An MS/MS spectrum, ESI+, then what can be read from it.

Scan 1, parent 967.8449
# OTHER PEAKS (up to 25%)
59.063	575.497	577.506	577.544	603.531	605.553	651.548	653.557	667.565	671.600 [C44H79O4+]	679.569 [C45H75O4+]	882.763	923.741	923.772	932.866	950.716	950.895
# MAIN PEAKS (over 25%)
967.846 [precursor]
Composition C61H111N2O6+; not identified further. Another ion of the same compound would help confirm this. (p = 0.95). RT 637 s.

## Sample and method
Organism: Homo sapiens
Time: baseline
Clinical group: no significant arthralgia, stayed on therapy
Method: positive mode
Material: serum
Treatment: before aromatase inhibitor therapy
Title: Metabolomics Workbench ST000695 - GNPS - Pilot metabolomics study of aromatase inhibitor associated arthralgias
